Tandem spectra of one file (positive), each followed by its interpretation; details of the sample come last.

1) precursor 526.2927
# over 33%
91.054 [C7H7+] / 93.070 [C7H9+] / 95.086 [C7H11+] / 105.070 [C8H9+] / 107.086 [C8H11+] / 117.070 [C9H9+] / 119.086 [C9H11+] / 121.101 [C9H13+] / 131.086 [C10H11+] / 133.101 [C10H13+] / 145.101 [C11H13+] / 385.274 [C25H37O3+]
# 8 to 33%
109.101 [C8H13+] / 129.070 [C10H9+] / 135.117 [C10H15+] / 143.086 [C11H11+] / 147.117 [C11H15+] / 157.101 [C12H13+] / 159.117 [C12H15+] / 171.117 [C13H15+] / 173.133 [C13H17+] / 354.280 [C24H36NO+]
Which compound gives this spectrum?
Composition C27H45NO7P+; not identified further. Likely class: Glycerophospholipids. (p = 1.00). It comes off at 846 s.

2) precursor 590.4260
# over 33%
104.107 / 133.086 / 247.206 [C17H27O+] / 291.232 [C19H31O2+] / 531.248
# 8 to 33%
121.065 [C8H9O+] / 147.080 [C10H11O+] / 165.091 [C10H13O2+] / 177.112 / 209.117 [C12H17O3+]
# up to 8%
131.070 [C6H11O3+] / 146.982 / 149.096 [C10H13O+] / 191.106 [C12H15O2+] / 273.220 / 335.259 / 447.259 [C22H39O9+]
Best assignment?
Composition C31H60NO9+; not identified further. Likely class: Phenol ethers. (p = 0.98). It comes off at 899 s.

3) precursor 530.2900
# over 33%
103.039 [C4H7O3+] / 389.268 [C24H37O4+]
# 8 to 33%
91.054 [C7H7+] / 95.086 [C7H11+] / 119.086 [C9H11+] / 121.101 [C9H13+] / 131.085 [C10H11+] / 133.086 [C6H13O3+] / 133.101 [C10H13+] / 157.050 [C7H9O4+] / 203.179 [C15H23+] / 269.226 [C20H29+] / 330.279 [C22H36NO+] / 359.207
# up to 8%
100.112 [C6H14N+] / 105.070 [C8H9+] / 107.085 [C8H11+] / 117.070 [C9H9+] / 147.118 [C11H15+] / 157.101 [C12H13+] / 165.091 [C10H13O2+] / 225.112 [C12H17O4+]
Annotation?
Likely formula C26H44NO8P ([M+H]+, ion C26H45NO8P+). Likely class: Glycerophospholipids. (p = 0.98). It comes off at 956 s.
Chance of each structure for C26H44NO8P [M+H]+: CCCCCC=CCC=CCC=CCC=CCCCC(=O)OCC(COP(=O)(O)OCCN)OC=O (in silico), p=0.07 | CCCCCC=CCC=CCC=CCC=CCCCC(=O)OC(COC=O)COP(=O)(O)OCCN (in silico), p=0.06 | other, p=0.87

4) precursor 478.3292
# over 33%
478.330 [C24H49NO6P+ precursor]
# 8 to 33%
419.257 [C21H40O6P+ (C3H9N lost)]
# up to 8%
125.000 [C2H6O4P+] / 163.016 [C5H8O4P+] / 181.027 [C5H10O5P+] / 184.074 [C5H15NO4P+] / 239.238 [C16H31O+] / 283.264 [C18H35O2+] / 420.261
Best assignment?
Composition C24H49NO6P+; not identified further. Likely class: Glycerophospholipids. (p = 0.99). It comes off at 1056 s.

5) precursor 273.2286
# over 33%
185.128 [C9H17N2O2+ (C4H12N2 lost)]
# 8 to 33%
116.071 [C5H10NO2+] / 127.123 [C7H15N2+] / 141.139 [C8H17N2+] / 187.144 [C9H19N2O2+ (C4H10N2 lost)] / 273.229 [C13H29N4O2+ precursor]
# up to 8%
129.139 [C7H17N2+] / 199.144 [C10H19N2O2+ (C3H10N2 lost)] / 230.187 [C11H24N3O2+ (C2H5N lost)]
What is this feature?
Likely formula C13H28N4O2 ([M+H]+, ion C13H29N4O2+). (p = 0.70). It comes off at 1502 s.

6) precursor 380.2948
# over 33%
380.295 [C26H38NO+ precursor]
# 8 to 33%
268.170 [C18H22NO+] / 324.232 [C22H30NO+ (C4H8 lost)]
# up to 8%
212.107 [C14H14NO+] / 321.210
What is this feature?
Likely formula C26H37NO ([M+H]+, ion C26H38NO+). (p = 0.92). It comes off at 1506 s.
Chance of each structure for C26H37NO [M+H]+: 2-phenyl-N-(2,4,6-tritert-butylphenyl)acetamide, CC(C)(C)c1cc(C(C)(C)C)c(NC(=O)Cc2ccccc2)c(C(C)(C)C)c1, p=0.22 | Cc1ccc(C(=O)Nc2c(C(C)(C)C)cc(C(C)(C)C)cc2C(C)(C)C)cc1 (in silico), p=0.04 | other, p=0.74

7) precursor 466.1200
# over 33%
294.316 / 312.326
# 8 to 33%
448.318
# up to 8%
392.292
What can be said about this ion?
Not annotated. It comes off at 1632 s.

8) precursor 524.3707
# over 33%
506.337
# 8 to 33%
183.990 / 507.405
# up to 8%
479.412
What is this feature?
Composition C26H55NO7P+; not identified further. (p = 0.93). It comes off at 1634 s.

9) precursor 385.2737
# over 33%
91.054 [C7H7+] / 93.070 [C7H9+] / 95.086 [C7H11+] / 105.070 [C8H9+] / 107.086 [C8H11+] / 117.070 [C9H9+] / 119.086 [C9H11+] / 131.086 [C10H11+] / 133.101 [C10H13+] / 385.274 [C25H37O3+ precursor]
# 8 to 33%
109.101 [C8H13+] / 121.101 [C9H13+] / 129.070 [C10H9+] / 135.117 [C10H15+] / 143.085 [C11H11+] / 145.101 [C11H13+] / 147.117 [C11H15+] / 157.101 [C12H13+] / 159.117 [C12H15+] / 161.132 [C12H17+] / 171.117 [C13H15+] / 173.132 [C13H17+]
What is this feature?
Composition C25H37O3+; not identified further. (p = 1.00). It comes off at 1931 s.

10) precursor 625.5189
# over 33%
91.054 [C7H7+] / 93.070 [C7H9+] / 95.086 [C7H11+] / 105.070 [C8H9+] / 109.101 [C8H13+] / 117.070 [C9H9+] / 119.086 [C9H11+] / 121.101 [C9H13+] / 131.086 [C10H11+] / 339.290 [C21H39O3+] / 625.518 [C41H69O4+ precursor]
# 8 to 33%
97.101 [C7H13+] / 107.086 [C8H11+] / 123.117 [C9H15+] / 129.070 [C10H9+] / 133.101 [C10H13+] / 135.117 [C10H15+] / 143.086 [C11H11+] / 145.101 [C11H13+] / 147.117 [C11H15+] / 157.101 [C12H13+] / 159.117 [C12H15+]
Annotation?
Composition C41H69O4+; not identified further. Likely class: Glycerolipids. (p = 0.98). It comes off at 2566 s.

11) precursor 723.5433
# over 33%
540.475 [C34H63NNaO2+] / 664.468 [C36H68NNaO6P+ (C3H9N lost)]
# 8 to 33%
146.982 [C2H5NaO4P+]
What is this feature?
Lipid SM 34:2;O2 (C39H77N2O6P, [M+Na]+); chains and positions are not fixed. (p = 0.99). It comes off at 2658 s.

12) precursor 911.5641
# over 33%
293.226 [C22H29+] / 311.237 [C22H31O+] / 341.305 [C21H41O3+] / 367.263 / 651.533
# 8 to 33%
171.116 [C13H15+] / 184.073 [C9H12O4+•] / 213.164 [C16H21+] / 269.226 [C20H29+] / 283.243 [C21H31+] / 385.276 [C25H37O3+] / 395.317 [C24H43O4+] / 669.549
# up to 8%
95.086 [C7H11+] / 169.102 [C13H13+] / 183.117 [C14H15+] / 185.132 [C14H17+] / 198.968 / 211.147 [C9H24O3P+] / 327.233 [C22H31O2+] / 335.076 [C16H15O8+] / 403.294
Which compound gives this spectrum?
Likely formula C49H83O13P ([M+H]+, ion C49H84O13P+). Likely class: Glycerophospholipids. (p = 0.92). It comes off at 2794 s.

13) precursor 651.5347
# over 33%
91.054 [C7H7+] / 93.070 [C7H9+] / 95.086 [C7H11+] / 97.101 [C7H13+] / 105.070 [C8H9+] / 109.101 [C8H13+] / 117.070 [C9H9+] / 119.086 [C9H11+] / 131.086 [C10H11+] / 133.101 [C10H13+] / 145.101 [C11H13+] / 651.534 [C43H71O4+ precursor]
# 8 to 33%
107.086 [C8H11+] / 111.117 [C8H15+] / 121.101 [C9H13+] / 123.117 [C9H15+] / 129.070 [C10H9+] / 143.085 [C11H11+] / 157.101 [C12H13+] / 159.117 [C12H15+] / 184.073 [C9H12O4+•] / 341.305 [C21H41O3+]
What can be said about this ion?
Composition C43H71O4+; not identified further. Likely class: Glycerolipids. (p = 0.97). It comes off at 2914 s.

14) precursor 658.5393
# over 33%
313.274 [C19H37O3+]
# 8 to 33%
95.086 [C7H11+] / 266.285 [C18H36N+] / 385.274 [C25H37O3+]
# up to 8%
93.070 [C7H9+] / 107.085 [C8H11+] / 109.101 [C8H13+] / 119.085 [C9H11+] / 121.101 [C9H13+] / 131.086 [C10H11+] / 133.101 [C10H13+] / 159.117 [C12H15+] / 257.247 [C16H33O2+] / 293.226 [C22H29+] / 311.237 [C22H31O+]
What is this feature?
diacylglycerol; DG 16:0_22:6; C41H68O5; [M+NH4]+. Chain lengths come from the fragments; sn-positions and double-bond positions are open. It comes off at 3422 s.

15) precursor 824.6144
# over 33%
184.073 [C5H15NO4P+]
# 8 to 33%
91.054 [C7H7+] / 93.070 [C7H9+] / 95.086 [C7H11+] / 97.101 [C7H13+] / 105.070 [C8H9+] / 107.086 [C8H11+] / 109.101 [C8H13+] / 119.086 [C9H11+] / 121.101 [C9H13+] / 123.117 [C9H15+] / 133.101 [C10H13+] / 386.342 [C26H44NO+] / 683.598 [C45H79O4+]
# up to 8%
125.000 [C2H6O4P+] / 131.086 [C10H11+] / 135.117 [C10H15+] / 145.101 [C11H13+] / 147.117 [C11H15+] / 167.980 / 185.077 / 341.306 [C21H41O3+]
Identity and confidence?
Composition C47H87NO8P+; not identified further. Likely class: Glycerophospholipids. (p = 0.99). It comes off at 3612 s.

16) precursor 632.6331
# over 33%
264.269 [C18H34N+]
# 8 to 33%
252.269 [C17H34N+] / 282.280 [C18H36NO+]
# up to 8%
292.300 [C20H38N+]
What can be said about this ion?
Composition C42H82NO2+; not identified further. Likely class: Sphingolipids. (p = 1.00). It comes off at 3892 s.

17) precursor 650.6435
# over 33%
264.269 [C18H34N+] / 632.635 [C42H82NO2+ (H2O lost)] / 650.651 [C42H84NO3+ precursor]
# 8 to 33%
95.086 [C7H11+] / 100.112 [C6H14N+] / 106.877 / 128.145 / 172.175 / 184.074 / 252.270 [C17H34N+] / 267.281 / 273.115 / 282.279 [C18H36NO+] / 284.292 / 389.934 / 443.298 / 444.301 / 464.532 / 594.406 / 606.133 / 609.575
# up to 8%
402.366
What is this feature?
Head-group and chain ions give ceramide: Cer 18:1;O2/24:0, C42H83NO3, [M+H]+. It comes off at 3893 s.

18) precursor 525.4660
# over 33%
269.227 [C20H29+]
# 8 to 33%
187.148 [C14H19+] / 213.164 [C16H21+] / 525.466 [C36H61O2+ precursor]
# up to 8%
93.070 [C7H9+] / 95.086 [C7H11+] / 107.086 [C8H11+] / 109.101 [C8H13+] / 119.086 [C9H11+] / 121.101 [C9H13+] / 157.101 [C12H13+] / 159.117 [C12H15+] / 161.133 [C12H17+] / 173.132 [C13H17+] / 175.148 [C13H19+] / 185.133 [C14H17+] / 189.164 [C14H21+] / 199.148 [C15H19+] / 241.196 [C18H25+]
Best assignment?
Composition C36H61O2+; not identified further. Likely class: Prenol lipids. (p = 1.00). It comes off at 3930 s.

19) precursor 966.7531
# over 33%
621.514 [C41H67NO3+•] / 647.512 [C39H69NO6+•] / 949.796
# 8 to 33%
337.253 [C24H33O+] / 645.510 [C40H69O6+] / 669.519
# up to 8%
623.604 / 931.766
Annotation?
Composition C63H100NO6+; not identified further. Likely class: Glycerolipids. (p = 1.00). It comes off at 4034 s.

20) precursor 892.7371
# over 33%
95.086 [C7H11+] / 109.101 [C8H13+] / 547.472 [C35H63O4+]
# 8 to 33%
91.054 [C7H7+] / 93.070 [C7H9+] / 105.070 [C8H9+] / 107.086 [C8H11+] / 117.070 [C9H9+] / 119.086 [C9H11+] / 121.101 [C9H13+] / 123.117 [C9H15+] / 131.086 [C10H11+] / 133.101 [C10H13+] / 135.117 [C10H15+] / 145.101 [C11H13+] / 159.117 [C12H15+] / 201.164 [C15H21+] / 311.259 [C19H35O3+] / 573.487 [C37H65O4+] / 595.473 [C39H63O4+] / 621.487 [C41H65O4+] / 647.504 [C43H67O4+]
Best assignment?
Level 3: TG 54:8 | C57H94O6 | [M+NH4]+. Only the total of carbons and double bonds is known. It comes off at 4077 s.

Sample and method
Organism or sample type: Mus musculus
MS platform: LTQ Orbitrap Velos
Method: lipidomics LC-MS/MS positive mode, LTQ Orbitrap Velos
Time: 7 days
Material: lung
Dataset: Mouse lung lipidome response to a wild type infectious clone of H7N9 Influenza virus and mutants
